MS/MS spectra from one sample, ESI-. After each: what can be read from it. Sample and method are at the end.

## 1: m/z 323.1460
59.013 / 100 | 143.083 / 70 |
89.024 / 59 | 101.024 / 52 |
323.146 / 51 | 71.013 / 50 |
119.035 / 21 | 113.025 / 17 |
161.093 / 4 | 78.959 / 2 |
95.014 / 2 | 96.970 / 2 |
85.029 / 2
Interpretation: Composition C12H23N2O8-; not identified further. Confidence 0.99. RT 1368 s.
Annotated peaks: m/z 59.013 C2H3O2-; m/z 71.013 C3H3O2-; m/z 89.024 C3H5O3-; m/z 101.024 C4H5O3-; m/z 113.025 C5H5O3-; m/z 119.035 C4H7O4-; m/z 143.083 C6H11N2O2-; m/z 323.146 precursor

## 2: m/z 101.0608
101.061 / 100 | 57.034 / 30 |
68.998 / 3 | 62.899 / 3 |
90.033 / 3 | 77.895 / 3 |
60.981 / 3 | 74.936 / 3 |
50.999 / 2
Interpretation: Ion C5H9O2-, likely [M-H]- of C5H10O2; structure open. Confidence 0.95. RT 2377 s.
Chance of each structure for C5H10O2 [M-H]-: 0.41 isovalerate, CC(C)CC(=O)O; 0.07 Pivalic acid, CC(C)(C)C(=O)O; 0.52 none of these
Annotated peaks: m/z 57.034 C3H5O- (C2H4O lost); m/z 101.061 precursor

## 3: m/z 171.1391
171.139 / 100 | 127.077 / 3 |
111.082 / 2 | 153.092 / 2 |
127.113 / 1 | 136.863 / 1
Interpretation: Ion C10H19O2-, likely [M-H]- of C10H20O2; structure open. Confidence 0.97. RT 2514 s.
Annotated peaks: m/z 111.082 C7H11O- (C3H8O lost); m/z 127.077 C7H11O2- (C3H8 lost); m/z 127.113 C8H15O- (C2H4O lost); m/z 171.139 precursor

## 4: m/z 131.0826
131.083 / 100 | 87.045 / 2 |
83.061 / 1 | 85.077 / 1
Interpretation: Composition C5H11N2O2-; not identified further. Likely class: Carboxylic acids and derivatives. Confidence 1.00. RT 1346 s.
Annotated peaks: m/z 83.061 C4H7N2- (CH4O2 lost); m/z 85.077 C4H9N2- (CH2O2 lost); m/z 87.045 C4H7O2- (CH4N2 lost); m/z 131.083 precursor

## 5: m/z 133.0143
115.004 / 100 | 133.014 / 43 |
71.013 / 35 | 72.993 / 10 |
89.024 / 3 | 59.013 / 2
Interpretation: Composition C4H5O5-; not identified further. Likely class: Hydroxy acids and derivatives. Confidence 1.00. RT 1679 s.
Annotated peaks: m/z 71.013 C3H3O2- (CH2O3 lost); m/z 72.993 C2HO3- (C2H4O2 lost); m/z 115.004 C4H3O4- (H2O lost); m/z 133.014 precursor

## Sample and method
Source: Mus musculus
MS platform: Thermo Exactive Plus Orbitrap
Time: 9 h
Genotype: wild type
Material: bone marrow-derived macrophages
Method: HILIC, negative mode
Treatment: cystine starvation
This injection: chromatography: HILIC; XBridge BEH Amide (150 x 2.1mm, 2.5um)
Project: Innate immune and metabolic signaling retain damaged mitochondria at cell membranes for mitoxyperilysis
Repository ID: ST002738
